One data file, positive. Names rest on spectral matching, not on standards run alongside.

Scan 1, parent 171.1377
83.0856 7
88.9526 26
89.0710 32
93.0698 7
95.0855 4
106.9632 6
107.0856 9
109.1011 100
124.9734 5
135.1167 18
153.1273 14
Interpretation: C10H19O2+; most likely C10H18O2 as [M+H]+. No structure assigned. Likely class: Lactones. (p = 0.98). Eluted at 2.9 min.
Annotated peaks: 153.1273 C10H17O+ loss of H2O; 135.1167 C10H15+ loss of 2 H2O; 109.1011 C8H13+ loss of C2H6O2; 107.0856 C8H11+ loss of C2H8O2; 95.0855 C7H11+ loss of C3H8O2; 93.0698 C7H9+ loss of C3H10O2; 83.0856 C6H11+ loss of C4H8O2

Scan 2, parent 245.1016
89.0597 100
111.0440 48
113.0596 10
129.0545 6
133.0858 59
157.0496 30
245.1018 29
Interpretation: Best ion formula, uncertain: C11H17O6+. (p = 0.51). Eluted at 2.0 min.
Annotated peaks: 245.1018 C11H17O6+ precursor; 157.0496 C7H9O4+ loss of C4H8O2; 133.0858 C6H13O3+ loss of C5H4O3; 129.0545 C6H9O3+ loss of C5H8O3; 113.0596 C6H9O2+ loss of C5H8O4; 111.0440 C6H7O2+ loss of C5H10O4; 89.0597 C4H9O2+ loss of C7H8O4

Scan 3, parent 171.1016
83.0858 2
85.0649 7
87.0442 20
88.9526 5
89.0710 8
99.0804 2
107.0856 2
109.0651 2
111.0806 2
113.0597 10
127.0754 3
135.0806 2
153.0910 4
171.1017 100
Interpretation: Ion formula C9H15O3+; adduct and structure open. (p = 0.99). Eluted at 1.8 min.
Annotated peaks: 171.1017 C9H15O3+ precursor; 153.0910 C9H13O2+ loss of H2O; 135.0806 C9H11O+ loss of 2 H2O; 127.0754 C7H11O2+ loss of C2H4O; 113.0597 C6H9O2+ loss of C3H6O; 111.0806 C7H11O+ loss of C2H4O2; 109.0651 C7H9O+ loss of C2H6O2; 107.0856 C8H11+ loss of CH2O2 + H2O; 99.0804 C6H11O+ loss of C3H4O2; 87.0442 C4H7O2+ loss of C5H8O; 85.0649 C5H9O+ loss of C4H6O2; 83.0858 C6H11+ loss of C3H4O3

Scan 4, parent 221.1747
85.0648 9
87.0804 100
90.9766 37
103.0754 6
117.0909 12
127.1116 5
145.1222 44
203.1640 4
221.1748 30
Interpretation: C11H25O4+; most likely C11H24O4 as [M+H]+. No structure assigned. Likely class: Organooxygen compounds. (p = 0.99). Eluted at 2.6 min.
Annotated peaks: 221.1748 C11H25O4+ precursor; 203.1640 C11H23O3+ loss of H2O; 145.1222 C8H17O2+ loss of C3H8O2; 127.1116 C8H15O+ loss of C3H10O3; 117.0909 C6H13O2+ loss of C5H12O2; 103.0754 C5H11O2+ loss of C6H14O2; 87.0804 C5H11O+ loss of C6H14O3; 85.0648 C5H9O+ loss of C6H16O3

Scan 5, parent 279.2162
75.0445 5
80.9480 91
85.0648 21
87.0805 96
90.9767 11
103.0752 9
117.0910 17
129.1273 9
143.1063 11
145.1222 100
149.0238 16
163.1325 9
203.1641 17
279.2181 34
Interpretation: C14H31O5+; most likely C14H30O5 as [M+H]+. No structure assigned. Likely class: Organooxygen compounds. (p = 0.95). Eluted at 3.2 min.
Candidates for C14H30O5 [M+H]+, with the chance of each: CCOCC(C)OCC(C)OCC(C)OCC(C)O 0.24; 2-[2-[2-(2-ethoxypropoxy)propoxy]propoxy]propan-1-ol, CCOC(C)COC(C)COC(C)COC(C)CO 0.03; not listed 0.73
Annotated peaks: 279.2181 C14H31O5+ precursor; 203.1641 C11H23O3+ loss of C3H8O2; 163.1325 C8H19O3+ loss of C6H12O2; 145.1222 C8H17O2+ loss of C6H14O3; 143.1063 C8H15O2+ loss of C6H16O3; 129.1273 C8H17O+ loss of C6H14O4; 117.0910 C6H13O2+ loss of C8H18O3; 103.0752 C5H11O2+ loss of C9H20O3; 87.0805 C5H11O+ loss of C9H20O4; 85.0648 C5H9O+ loss of C9H22O4; 75.0445 C3H7O2+

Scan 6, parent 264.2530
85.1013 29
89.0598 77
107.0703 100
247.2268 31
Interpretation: C14H34NO3+; most likely C14H30O3 as [M+NH4]+. No structure assigned. (p = 0.98). Eluted at 5.1 min.
Candidates for C14H30O3 [M+NH4]+, with the chance of each: 2-(2-decoxyethoxy)ethanol, CCCCCCCCCCOCCOCCO 0.30; 2-[2-(8-methylnonoxy)ethoxy]ethanol, CC(C)CCCCCCCOCCOCCO 0.07; not listed 0.63
Annotated peaks: 247.2268 C14H31O3+ loss of NH3; 107.0703 C4H11O3+ loss of C10H23N; 85.1013 C6H13+ loss of C8H21NO3

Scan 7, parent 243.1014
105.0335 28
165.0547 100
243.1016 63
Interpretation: Ion formula C15H15O3+; adduct and structure open. (p = 1.00). Eluted at 4.3 min.
Annotated peaks: 243.1016 C15H15O3+ precursor; 165.0547 C9H9O3+ loss of C6H6; 105.0335 C7H5O+ loss of C8H10O2

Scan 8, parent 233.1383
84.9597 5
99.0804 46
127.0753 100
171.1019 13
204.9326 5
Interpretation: C11H21O5+; most likely C11H20O5 as [M+H]+. No structure assigned. (p = 0.98). Eluted at 2.2 min.
Candidates for C11H20O5 [M+H]+, with the chance of each: 2-(2-hydroxyethoxy)ethyl 6-oxoheptanoate, CC(=O)CCCCC(=O)OCCOCCO 0.45; not listed 0.55
Annotated peaks: 171.1019 C9H15O3+ loss of C2H6O2; 127.0753 C7H11O2+ loss of C4H10O3; 99.0804 C6H11O+ loss of C5H10O4

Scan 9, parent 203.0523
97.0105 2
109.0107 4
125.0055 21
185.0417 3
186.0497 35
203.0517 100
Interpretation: Level 2: Diphenylsulfoxide | C12H10OS | [M+H]+ | O=S(c1ccccc1)c1ccccc1. Class: Benzenoids > Benzene and substituted derivatives. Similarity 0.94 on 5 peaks. Eluted at 3.3 min.
Annotated peaks: 203.0517 C12H11OS+ precursor; 186.0497 C12H10S+•; 185.0417 C12H9S+ loss of H2O; 125.0055 C6H5OS+ (*S(=O)c1ccccc1); 109.0107 C6H5S+ loss of C6H6O; 97.0105 C5H5S+ loss of C7H6O

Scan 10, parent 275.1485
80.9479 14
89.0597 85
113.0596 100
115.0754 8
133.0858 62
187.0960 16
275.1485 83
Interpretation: Ion formula C13H23O6+; adduct and structure open. (p = 0.94). Eluted at 3.0 min.
Annotated peaks: 275.1485 C13H23O6+ precursor; 187.0960 C9H15O4+ loss of C4H8O2; 133.0858 C6H13O3+ loss of C7H10O3; 115.0754 C6H11O2+ loss of C7H12O4; 113.0596 C6H9O2+ loss of C7H14O4; 89.0597 C4H9O2+ loss of C9H14O4

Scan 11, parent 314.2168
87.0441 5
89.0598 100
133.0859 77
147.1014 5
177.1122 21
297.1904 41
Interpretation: C13H32NO7+; most likely C13H28O7 as [M+NH4]+. No structure assigned. Likely class: Organooxygen compounds. (p = 1.00). Eluted at 1.8 min.
Candidates for C13H28O7 [M+NH4]+, with the chance of each: hexaethylene glycol monomethyl ether, COCCOCCOCCOCCOCCOCCO 0.30; OCCCOCCOCCOCCOCCOCCO 0.25; CC(O)COCCOCCOCCOCCOCCO 0.07; not listed 0.38
Annotated peaks: 297.1904 C13H29O7+ loss of NH3; 147.1014 C7H15O3+ loss of C6H17NO4; 133.0859 C6H13O3+ loss of C7H19NO4; 89.0598 C4H9O2+; 87.0441 C4H7O2+

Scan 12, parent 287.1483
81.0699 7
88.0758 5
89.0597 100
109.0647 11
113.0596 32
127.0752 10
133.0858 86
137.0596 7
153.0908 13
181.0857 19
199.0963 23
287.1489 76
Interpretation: The ion is best explained as C14H23O6+. Eluted at 3.2 min.
Annotated peaks: 287.1489 C14H23O6+ precursor; 199.0963 C10H15O4+ loss of C4H8O2; 181.0857 C10H13O3+ loss of C4H10O3; 153.0908 C9H13O2+ loss of C5H10O4; 137.0596 C8H9O2+ loss of C6H14O4; 133.0858 C6H13O3+ loss of C8H10O3; 127.0752 C7H11O2+ loss of C7H12O4; 113.0596 C6H9O2+ loss of C8H14O4; 109.0647 C7H9O+ loss of C7H14O5; 89.0597 C4H9O2+ loss of C10H14O4; 81.0699 C6H9+

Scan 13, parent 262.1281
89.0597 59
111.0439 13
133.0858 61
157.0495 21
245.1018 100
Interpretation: Ion formula C11H20NO6+; adduct and structure open. (p = 0.98). Eluted at 2.0 min.
Annotated peaks: 245.1018 C11H17O6+ loss of NH3; 157.0495 C7H9O4+ loss of C4H11NO2; 133.0858 C6H13O3+ loss of C5H7NO3; 111.0439 C6H7O2+ loss of C5H13NO4; 89.0597 C4H9O2+ loss of C7H11NO4

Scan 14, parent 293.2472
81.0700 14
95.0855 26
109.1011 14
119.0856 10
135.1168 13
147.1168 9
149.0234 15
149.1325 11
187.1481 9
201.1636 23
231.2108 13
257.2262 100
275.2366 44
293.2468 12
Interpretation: C19H33O2+; most likely C19H32O2 as [M+H]+. No structure assigned. (p = 0.87). Eluted at 5.8 min.
Annotated peaks: 293.2468 C19H33O2+ precursor; 275.2366 C19H31O+ loss of H2O; 257.2262 C19H29+ loss of 2 H2O; 231.2108 C17H27+ loss of C2H6O2; 149.1325 C11H17+ loss of C8H16O2; 147.1168 C11H15+ loss of C8H18O2; 135.1168 C10H15+ loss of C9H18O2; 119.0856 C9H11+ loss of C10H22O2; 109.1011 C8H13+ loss of C11H20O2; 95.0855 C7H11+ loss of C12H22O2; 81.0700 C6H9+

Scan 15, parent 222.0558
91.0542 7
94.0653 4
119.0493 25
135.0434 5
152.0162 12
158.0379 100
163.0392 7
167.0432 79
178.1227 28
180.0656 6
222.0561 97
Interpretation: C9H13NNaO2S+; most likely C9H13NO2S as [M+Na]+. No structure assigned. Likely class: Benzene and substituted derivatives. This ion alone may not settle the call. (p = 0.93). Eluted at 3.3 min.
Annotated peaks: 222.0561 C9H13NNaO2S+ precursor; 152.0162 C7H6NOS+ loss of C2H7NaO; 135.0434 C8H7O2+ loss of CH6NNaS; 119.0493 C8H7O+ loss of CH6NNaOS; 94.0653 C6H8N+ loss of C3H5NaO2S; 91.0542 C7H7+ loss of C2H6NNaO2S

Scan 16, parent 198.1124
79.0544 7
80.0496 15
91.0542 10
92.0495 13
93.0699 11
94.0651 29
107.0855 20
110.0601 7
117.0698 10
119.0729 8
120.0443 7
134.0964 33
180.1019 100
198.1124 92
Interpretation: C10H16NO3+; most likely C10H15NO3 as [M+H]+. No structure assigned. (p = 1.00). Eluted at 1.2 min.
Annotated peaks: 198.1124 C10H16NO3+ precursor; 180.1019 C10H14NO2+ loss of H2O; 134.0964 C9H12N+ loss of CH2O2 + H2O; 120.0443 C7H6NO+ loss of C3H10O2; 117.0698 C9H9+ loss of CH7NO3; 110.0601 C6H8NO+ loss of C4H8O2; 107.0855 C8H11+ loss of C2H5NO3; 94.0651 C6H8N+ loss of C4H8O3; 93.0699 C7H9+ loss of C3H7NO3; 92.0495 C6H6N+ loss of C4H10O3; 91.0542 C7H7+ loss of C3H9NO3; 80.0496 C5H6N+ loss of C5H10O3; 79.0544 C6H7+ loss of C4H9NO3

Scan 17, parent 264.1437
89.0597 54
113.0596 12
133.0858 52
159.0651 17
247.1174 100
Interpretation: Ion formula C11H22NO6+; adduct and structure open. (p = 0.97). Eluted at 2.1 min.
Annotated peaks: 247.1174 C11H19O6+ loss of NH3; 159.0651 C7H11O4+ loss of C4H11NO2; 133.0858 C6H13O3+ loss of C5H9NO3; 113.0596 C6H9O2+ loss of C5H13NO4; 89.0597 C4H9O2+ loss of C7H13NO4

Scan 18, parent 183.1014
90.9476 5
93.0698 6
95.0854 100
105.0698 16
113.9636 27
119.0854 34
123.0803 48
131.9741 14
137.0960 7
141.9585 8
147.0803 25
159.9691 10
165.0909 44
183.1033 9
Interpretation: C10H15O3+; most likely C10H14O3 as [M+H]+. No structure assigned. (p = 0.87). Eluted at 2.0 min.
Annotated peaks: 183.1033 C10H15O3+ precursor; 165.0909 C10H13O2+ loss of H2O; 147.0803 C10H11O+ loss of 2 H2O; 137.0960 C9H13O+ loss of CH2O2; 123.0803 C8H11O+ loss of C2H4O2; 119.0854 C9H11+ loss of CH2O2 + H2O; 105.0698 C8H9+ loss of C2H6O3; 95.0854 C7H11+ loss of C3H4O3; 93.0698 C7H9+ loss of C3H6O3

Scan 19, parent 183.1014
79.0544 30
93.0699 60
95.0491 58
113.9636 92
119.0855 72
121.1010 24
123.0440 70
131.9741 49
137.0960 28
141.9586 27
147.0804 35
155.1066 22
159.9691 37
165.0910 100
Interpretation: Ion formula C10H15O3+; adduct and structure open. (p = 1.00). Eluted at 2.5 min.
Annotated peaks: 165.0910 C10H13O2+ loss of H2O; 155.1066 C9H15O2+ loss of CO; 147.0804 C10H11O+ loss of 2 H2O; 137.0960 C9H13O+ loss of CH2O2; 123.0440 C7H7O2+ loss of C3H8O; 121.1010 C9H13+ loss of CH2O3; 119.0855 C9H11+ loss of CH2O2 + H2O; 95.0491 C6H7O+ loss of C4H8O2; 93.0699 C7H9+ loss of C3H6O3; 79.0544 C6H7+ loss of C4H8O3

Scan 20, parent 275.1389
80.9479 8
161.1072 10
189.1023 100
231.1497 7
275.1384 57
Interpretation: Ion formula C15H19N2O3+; adduct and structure open. (p = 0.99). Eluted at 4.3 min.
Annotated peaks: 275.1384 C15H19N2O3+ precursor; 231.1497 C14H19N2O+ loss of CO2; 189.1023 C11H13N2O+ loss of C4H6O2; 161.1072 C10H13N2+ loss of C5H6O3

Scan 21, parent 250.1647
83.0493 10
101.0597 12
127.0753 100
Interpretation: Ion formula C11H24NO5+; adduct and structure open. (p = 0.94). Eluted at 2.5 min.
Annotated peaks: 127.0753 C7H11O2+ loss of C4H13NO3; 101.0597 C5H9O2+ loss of C6H15NO3; 83.0493 C5H7O+ loss of C6H17NO4

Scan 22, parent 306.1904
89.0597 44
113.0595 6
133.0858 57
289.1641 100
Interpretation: Best ion formula, uncertain: C14H28NO6+. (p = 0.80). Eluted at 3.3 min.
Annotated peaks: 289.1641 C14H25O6+ loss of NH3; 133.0858 C6H13O3+ loss of C8H15NO3; 113.0595 C6H9O2+ loss of C8H19NO4; 89.0597 C4H9O2+

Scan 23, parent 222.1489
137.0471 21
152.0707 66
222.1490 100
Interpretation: Ion formula C13H20NO2+; adduct and structure open. Likely class: Benzene and substituted derivatives. (p = 1.00). Eluted at 4.9 min.
Annotated peaks: 222.1490 C13H20NO2+ precursor; 152.0707 C8H10NO2+ loss of C5H10; 137.0471 C7H7NO2+•

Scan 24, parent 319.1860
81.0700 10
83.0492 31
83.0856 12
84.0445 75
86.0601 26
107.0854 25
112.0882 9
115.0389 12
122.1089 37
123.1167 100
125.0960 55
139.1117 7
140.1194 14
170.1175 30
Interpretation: Formula C14H26N2O6 ([M+H]+), rings plus double bonds: 3. No structure assigned. Eluted at 4.5 min.
Annotated peaks: 170.1175 C9H16NO2+ loss of C5H11NO4; 139.1117 C9H15O+ loss of C5H12N2O5; 125.0960 C8H13O+ loss of C6H14N2O5; 123.1167 C9H15+ loss of C5H12N2O6; 115.0389 C5H7O3+; 107.0854 C8H11+; 86.0601 C4H8NO+; 84.0445 C4H6NO+; 83.0856 C6H11+; 83.0492 C5H7O+; 81.0700 C6H9+

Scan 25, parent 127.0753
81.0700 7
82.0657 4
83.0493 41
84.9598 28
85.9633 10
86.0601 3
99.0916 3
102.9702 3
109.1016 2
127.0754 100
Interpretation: Ion formula C7H11O2+; adduct and structure open. (p = 0.97). Eluted at 4.1 min.
Candidates for C7H10O2 [M+H]+, with the chance of each: ethenyl 3-methylbut-2-enoate, C=COC(=O)C=C(C)C 0.06; 6-heptynoic acid, C#CCCCCC(=O)O 0.05; not listed 0.89
Annotated peaks: 127.0754 C7H11O2+ precursor; 83.0493 C5H7O+ loss of C2H4O; 81.0700 C6H9+ loss of CH2O2

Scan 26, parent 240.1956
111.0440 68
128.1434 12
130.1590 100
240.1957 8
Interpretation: C14H26NO2+; most likely C14H25NO2 as [M+H]+. No structure assigned. (p = 0.92). Eluted at 4.0 min.
Candidates for C14H25NO2 [M+H]+, with the chance of each: [5-[(octylamino)methyl]furan-2-yl]methanol, CCCCCCCCNCc1ccc(CO)o1 0.45; [5-[(dibutylamino)methyl]furan-2-yl]methanol, CCCCN(CCCC)Cc1ccc(CO)o1 0.24; [5-[[bis(2-methylpropyl)amino]methyl]furan-2-yl]methanol, CC(C)CN(Cc1ccc(CO)o1)CC(C)C 0.04; not listed 0.27
Annotated peaks: 240.1957 C14H26NO2+ precursor; 130.1590 C8H20N+ loss of C6H6O2; 128.1434 C8H18N+ loss of C6H8O2; 111.0440 C6H7O2+ loss of C8H19N

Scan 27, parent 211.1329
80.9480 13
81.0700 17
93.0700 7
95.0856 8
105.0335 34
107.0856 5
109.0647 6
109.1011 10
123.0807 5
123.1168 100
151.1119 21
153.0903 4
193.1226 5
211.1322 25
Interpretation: C12H19O3+; most likely C12H18O3 as [M+H]+. No structure assigned. (p = 0.82). Eluted at 4.6 min.
Annotated peaks: 211.1322 C12H19O3+ precursor; 193.1226 C12H17O2+ loss of H2O; 153.0903 C9H13O2+ loss of C3H6O; 151.1119 C10H15O+ loss of C2H4O2; 123.1168 C9H15+ loss of C3H4O3; 123.0807 C8H11O+ loss of C4H8O2; 109.1011 C8H13+ loss of C4H6O3; 109.0647 C7H9O+ loss of C5H10O2; 107.0856 C8H11+ loss of C4H8O3; 105.0335 C7H5O+ loss of C5H14O2; 95.0856 C7H11+ loss of C5H8O3; 93.0700 C7H9+ loss of C5H10O3; 81.0700 C6H9+ loss of C6H10O3

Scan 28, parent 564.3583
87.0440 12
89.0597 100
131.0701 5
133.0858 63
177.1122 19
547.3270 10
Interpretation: [M+NH4]+, C24H50O13, OCCOCCOCCOCCOCCOCCOCCOCCOCCOCCOCCOCCO, dodecaethylene glycol [level 2]. Eluted at 2.3 min.
Annotated peaks: 177.1122 C8H17O4+ (*CCOCCOCCOCCO); 133.0858 C6H13O3+ (*CCOCCOCCO); 131.0701 C6H11O3+; 89.0597 C4H9O2+ (*CCOCCO); 87.0440 C4H7O2+

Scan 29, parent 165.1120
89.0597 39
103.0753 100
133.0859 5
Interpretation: Ion formula C7H17O4+; adduct and structure open. (p = 1.00). Eluted at 0.7 min.
Annotated peaks: 133.0859 C6H13O3+ loss of CH4O; 103.0753 C5H11O2+ loss of C2H6O2; 89.0597 C4H9O2+ loss of C3H8O2

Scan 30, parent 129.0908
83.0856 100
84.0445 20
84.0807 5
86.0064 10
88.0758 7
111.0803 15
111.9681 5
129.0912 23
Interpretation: C7H13O2+; most likely C7H12O2 as [M+H]+. No structure assigned. Likely class: Lactones. (p = 1.00). Eluted at 3.1 min.
Annotated peaks: 129.0912 C7H13O2+ precursor; 111.0803 C7H11O+ loss of H2O; 83.0856 C6H11+ loss of CH2O2

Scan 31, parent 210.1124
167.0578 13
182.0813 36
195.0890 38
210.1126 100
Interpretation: C11H16NO3+; most likely C11H15NO3 as [M+H]+. No structure assigned. Likely class: Benzene and substituted derivatives. (p = 0.99). Eluted at 1.9 min.
Candidates for C11H15NO3 [M+H]+, with the chance of each: CCOC(=O)c1ccc(N(C)C)c(O)c1 (in silico) 0.19; not listed 0.81
Annotated peaks: 210.1126 C11H16NO3+ precursor; 195.0890 C10H13NO3+•; 182.0813 C9H12NO3+ loss of C2H4; 167.0578 C8H9NO3+•

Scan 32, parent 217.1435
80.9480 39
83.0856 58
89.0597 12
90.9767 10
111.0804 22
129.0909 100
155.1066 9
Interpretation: Ion formula C11H21O4+; adduct and structure open. (p = 0.97). Eluted at 3.1 min.
Annotated peaks: 155.1066 C9H15O2+ loss of C2H6O2; 129.0909 C7H13O2+ loss of C4H8O2; 111.0804 C7H11O+ loss of C4H10O3; 89.0597 C4H9O2+ loss of C7H12O2; 83.0856 C6H11+ loss of C5H10O4

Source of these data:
Listed for the study as a whole: Homo sapiens, Petrolisthes galathinus 'White Teeth'
Instrument: Q Exactive
Preparation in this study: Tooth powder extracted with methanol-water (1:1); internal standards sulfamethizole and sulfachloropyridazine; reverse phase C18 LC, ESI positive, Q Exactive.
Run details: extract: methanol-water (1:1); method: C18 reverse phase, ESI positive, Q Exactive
Project: phase2 1000 teeth
